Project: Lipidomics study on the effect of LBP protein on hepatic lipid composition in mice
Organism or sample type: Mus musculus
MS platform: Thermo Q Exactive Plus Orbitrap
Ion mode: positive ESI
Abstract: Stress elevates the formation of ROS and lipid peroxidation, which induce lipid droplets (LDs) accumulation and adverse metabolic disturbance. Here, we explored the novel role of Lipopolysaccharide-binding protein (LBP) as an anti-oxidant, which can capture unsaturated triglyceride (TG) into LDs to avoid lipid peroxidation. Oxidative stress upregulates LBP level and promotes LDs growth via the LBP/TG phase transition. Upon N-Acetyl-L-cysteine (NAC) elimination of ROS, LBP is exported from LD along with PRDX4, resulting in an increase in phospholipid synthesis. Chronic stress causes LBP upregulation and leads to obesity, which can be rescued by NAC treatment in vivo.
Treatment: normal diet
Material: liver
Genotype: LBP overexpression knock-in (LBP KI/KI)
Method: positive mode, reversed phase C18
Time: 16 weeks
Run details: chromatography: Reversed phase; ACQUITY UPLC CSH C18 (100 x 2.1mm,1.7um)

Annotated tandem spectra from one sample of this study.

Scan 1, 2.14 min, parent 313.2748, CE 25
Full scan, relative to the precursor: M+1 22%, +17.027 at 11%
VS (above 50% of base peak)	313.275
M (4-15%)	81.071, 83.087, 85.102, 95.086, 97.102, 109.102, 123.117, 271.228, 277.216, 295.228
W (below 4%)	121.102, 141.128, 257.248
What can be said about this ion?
Ion formula C19H37O3+; adduct and structure open. Possibly formed in the source. Confidence 0.99.
Fragment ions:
m/z 81.071 C6H9+
m/z 83.087 C6H11+
m/z 85.102 C6H13+
m/z 95.086 C7H11+
m/z 97.102 C7H13+
m/z 109.102 C8H13+
m/z 121.102 C9H13+ (C10H24O3 lost)
m/z 123.117 C9H15+ (C10H22O3 lost)
m/z 141.128 C9H17O+ (C10H20O2 lost)
m/z 313.275 C19H37O3+ precursor

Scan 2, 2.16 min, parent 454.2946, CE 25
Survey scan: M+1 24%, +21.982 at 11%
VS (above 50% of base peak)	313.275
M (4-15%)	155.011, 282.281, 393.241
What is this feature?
LPE 16:0, C21H44NO7P, [M+H]+; lysophosphatidylethanolamine by its class-specific fragments. The spectrum gives chain length, not branching or attachment site.
Fragment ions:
m/z 155.011 C3H8O5P+
m/z 282.281 C18H36NO+ (C3H9O6P lost)

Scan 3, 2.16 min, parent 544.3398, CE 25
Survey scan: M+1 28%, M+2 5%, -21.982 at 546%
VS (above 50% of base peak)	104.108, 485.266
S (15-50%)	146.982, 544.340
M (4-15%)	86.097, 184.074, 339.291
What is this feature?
Ion formula C26H52NNaO7P+; adduct and structure open. Likely class: Glycerophospholipids. Confidence 1.00.
Fragment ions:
m/z 86.097 C5H12N+
m/z 104.108 C5H14NO+
m/z 146.982 C2H5NaO4P+
m/z 485.266 C23H43NaO7P+ (C3H9N lost)
m/z 544.340 C26H52NNaO7P+ precursor

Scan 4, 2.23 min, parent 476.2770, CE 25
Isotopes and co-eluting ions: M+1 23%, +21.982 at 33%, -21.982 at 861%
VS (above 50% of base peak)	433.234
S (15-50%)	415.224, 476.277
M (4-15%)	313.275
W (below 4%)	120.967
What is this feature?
[M+Na]+ of LPE 16:0, C21H44NO7P; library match, given at the level the spectrum supports. The spectrum gives chain length, not branching or attachment site. Belongs to lysophosphatidylethanolamine.
Fragment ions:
m/z 415.224 C19H37NaO6P+ (C2H7NO lost)
m/z 433.234 C19H39NaO7P+ (C2H5N lost)
m/z 476.277 C21H44NNaO7P+ precursor

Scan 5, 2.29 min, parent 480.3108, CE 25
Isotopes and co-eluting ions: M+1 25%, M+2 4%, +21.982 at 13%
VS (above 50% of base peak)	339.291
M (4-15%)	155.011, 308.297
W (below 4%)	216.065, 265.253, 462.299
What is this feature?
LPE 18:1, C23H46NO7P, [M+H]+; lysophosphatidylethanolamine by its class-specific fragments.
Fragment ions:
m/z 155.011 C3H8O5P+
m/z 308.297 C20H38NO+ (C3H9O6P lost)

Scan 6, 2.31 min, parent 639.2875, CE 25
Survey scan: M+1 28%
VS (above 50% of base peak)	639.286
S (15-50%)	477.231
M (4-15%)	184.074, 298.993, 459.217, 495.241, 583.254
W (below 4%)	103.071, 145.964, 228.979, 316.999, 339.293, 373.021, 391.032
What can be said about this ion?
Unknown.

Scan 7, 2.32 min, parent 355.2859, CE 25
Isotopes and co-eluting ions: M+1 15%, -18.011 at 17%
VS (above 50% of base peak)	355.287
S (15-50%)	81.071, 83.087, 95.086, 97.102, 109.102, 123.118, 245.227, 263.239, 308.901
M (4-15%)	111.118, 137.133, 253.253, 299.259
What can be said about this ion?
Ion formula C21H39O4+; adduct and structure open. Confidence 0.99.
Fragment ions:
m/z 81.071 C6H9+
m/z 83.087 C6H11+
m/z 95.086 C7H11+
m/z 97.102 C7H13+
m/z 109.102 C8H13+
m/z 111.118 C8H15+
m/z 123.118 C9H15+
m/z 137.133 C10H17+
m/z 245.227 C18H29+ (C3H10O4 lost)
m/z 263.239 C18H31O+ (C3H8O3 lost)
m/z 299.259 C18H35O3+ (C3H4O lost)
m/z 355.287 C21H39O4+ precursor

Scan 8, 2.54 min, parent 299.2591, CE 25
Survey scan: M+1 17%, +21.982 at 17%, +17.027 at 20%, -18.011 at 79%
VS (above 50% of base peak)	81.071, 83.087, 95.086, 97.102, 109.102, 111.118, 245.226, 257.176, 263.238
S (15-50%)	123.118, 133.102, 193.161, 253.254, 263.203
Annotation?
Ion formula C18H35O3+; adduct and structure open. Confidence 1.00.
Fragment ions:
m/z 81.071 C6H9+
m/z 83.087 C6H11+
m/z 95.086 C7H11+
m/z 97.102 C7H13+
m/z 109.102 C8H13+ (C10H22O3 lost)
m/z 111.118 C8H15+ (C10H20O3 lost)
m/z 123.118 C9H15+ (C9H20O3 lost)
m/z 133.102 C10H13+ (C8H22O3 lost)
m/z 253.254 C17H33O+ (CH2O2 lost)

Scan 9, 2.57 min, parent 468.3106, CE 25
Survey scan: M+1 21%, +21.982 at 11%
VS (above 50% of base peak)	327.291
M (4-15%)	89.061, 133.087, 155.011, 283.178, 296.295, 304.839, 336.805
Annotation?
[M+H]+ of LPE 17:0, C22H46NO7P (rule-based lipid annotation).
Fragment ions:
m/z 89.061 C4H9O2+
m/z 133.087 C6H13O3+
m/z 155.011 C3H8O5P+

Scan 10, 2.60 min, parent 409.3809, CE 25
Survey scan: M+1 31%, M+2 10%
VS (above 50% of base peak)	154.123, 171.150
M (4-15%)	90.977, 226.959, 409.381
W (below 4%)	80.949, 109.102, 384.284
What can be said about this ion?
Likely formula C25H48N2O2 ([M+H]+, ion C25H49N2O2+). Confidence 0.93.
Fragment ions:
m/z 154.123 C9H16NO+
m/z 171.150 C9H19N2O+
m/z 409.381 C25H49N2O2+ precursor

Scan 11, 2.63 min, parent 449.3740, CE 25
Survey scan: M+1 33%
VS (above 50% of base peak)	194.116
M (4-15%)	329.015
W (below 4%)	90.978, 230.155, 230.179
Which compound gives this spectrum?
No annotation.

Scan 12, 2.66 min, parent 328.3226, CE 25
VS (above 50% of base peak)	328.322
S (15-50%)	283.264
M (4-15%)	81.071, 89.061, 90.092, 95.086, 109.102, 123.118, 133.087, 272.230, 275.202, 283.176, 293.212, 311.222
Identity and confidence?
Ion formula C20H42NO2+; adduct and structure open. Confidence 0.99.
Fragment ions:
m/z 81.071 C6H9+
m/z 90.092 C4H12NO+
m/z 95.086 C7H11+
m/z 109.102 C8H13+
m/z 123.118 C9H15+
m/z 283.264 C18H35O2+ (C2H7N lost)
m/z 328.322 C20H42NO2+ precursor
Possible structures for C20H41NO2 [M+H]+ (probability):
2-(dimethylamino)ethyl hexadecanoate, CCCCCCCCCCCCCCCC(=O)OCCN(C)C 0.25
1-(dimethylamino)ethyl hexadecanoate, CCCCCCCCCCCCCCCC(=O)OC(C)N(C)C 0.07
N-ethyl-N-(2-hydroxyethyl)hexadecanamide, CCCCCCCCCCCCCCCC(=O)N(CC)CCO 0.06
something else 0.62
